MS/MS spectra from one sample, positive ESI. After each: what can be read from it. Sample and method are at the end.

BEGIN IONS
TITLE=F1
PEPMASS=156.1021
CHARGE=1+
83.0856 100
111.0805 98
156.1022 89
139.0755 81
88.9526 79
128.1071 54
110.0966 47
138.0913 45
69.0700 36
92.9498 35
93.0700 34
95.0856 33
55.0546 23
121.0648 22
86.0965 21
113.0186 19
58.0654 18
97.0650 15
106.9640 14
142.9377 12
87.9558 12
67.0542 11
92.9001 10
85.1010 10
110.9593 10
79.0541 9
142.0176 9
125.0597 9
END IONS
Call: Ion formula C8H14NO2+; adduct and structure open. May be an in-source fragment. tR 5.7 min.
Peak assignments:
  55.0546 C4H7+ loss of C4H7NO2
  58.0654 C3H8N+ loss of C5H6O2
  67.0542 C5H7+ loss of C3H7NO2
  69.0700 C5H9+ loss of C3H5NO2
  79.0541 C6H7+ loss of C2H7NO2
  83.0856 C6H11+ loss of C2H3NO2
  85.1010 C6H13+ loss of C2HNO2
  86.0965 C5H12N+ loss of C3H2O2
  93.0700 C7H9+ loss of CH5NO2
  95.0856 C7H11+ loss of CH3NO2
  97.0650 C6H9O+ loss of C2H5NO
  110.0966 C7H12N+ loss of CH2O2
  111.0805 C7H11O+ loss of CH3NO
  121.0648 C8H9O+ loss of H2O + NH3
  125.0597 C7H9O2+ loss of CH5N
  128.1071 C7H14NO+ loss of CO
  138.0913 C8H12NO+ loss of H2O
  139.0755 C8H11O2+ loss of NH3
  156.1022 C8H14NO2+ (precursor)

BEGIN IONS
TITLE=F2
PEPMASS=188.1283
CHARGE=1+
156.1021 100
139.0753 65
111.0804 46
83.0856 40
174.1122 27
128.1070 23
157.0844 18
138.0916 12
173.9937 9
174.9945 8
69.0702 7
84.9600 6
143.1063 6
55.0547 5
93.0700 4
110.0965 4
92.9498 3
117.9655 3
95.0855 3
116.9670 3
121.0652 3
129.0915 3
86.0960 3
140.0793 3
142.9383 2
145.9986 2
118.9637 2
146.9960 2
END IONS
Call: Ion C9H18NO3+, likely [M+H]+ of C9H17NO3; structure open. tR 5.7 min.
Chance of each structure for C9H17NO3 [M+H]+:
  methyl 8-amino-8-oxooctanoate, COC(=O)CCCCCCC(N)=O: 27%
  something else: 73%
Peak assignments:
  55.0547 C4H7+ loss of C5H11NO3
  69.0702 C5H9+ loss of C4H9NO3
  83.0856 C6H11+ loss of C3H7NO3
  93.0700 C7H9+ loss of C2H9NO3
  110.0965 C7H12N+ loss of C2H6O3
  111.0804 C7H11O+ loss of C2H7NO2
  128.1070 C7H14NO+ loss of C2H4O2
  138.0916 C8H12NO+ loss of CH6O2
  139.0753 C8H11O2+ loss of CH7NO
  143.1063 C8H15O2+ loss of CH3NO
  156.1021 C8H14NO2+ loss of CH4O
  174.1122 C8H16NO3+ loss of CH2

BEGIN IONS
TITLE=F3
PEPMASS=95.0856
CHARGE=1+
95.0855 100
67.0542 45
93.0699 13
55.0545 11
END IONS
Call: Ion formula C7H11+; adduct and structure open. May be an in-source fragment. tR 5.8 min.
Peak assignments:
  55.0545 C4H7+ loss of C3H4
  67.0542 C5H7+ loss of C2H4
  95.0855 C7H11+ (precursor)

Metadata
Species: Mus musculus
Acquired on: Q Exactive HF
Material: pancreatic islets
Dataset: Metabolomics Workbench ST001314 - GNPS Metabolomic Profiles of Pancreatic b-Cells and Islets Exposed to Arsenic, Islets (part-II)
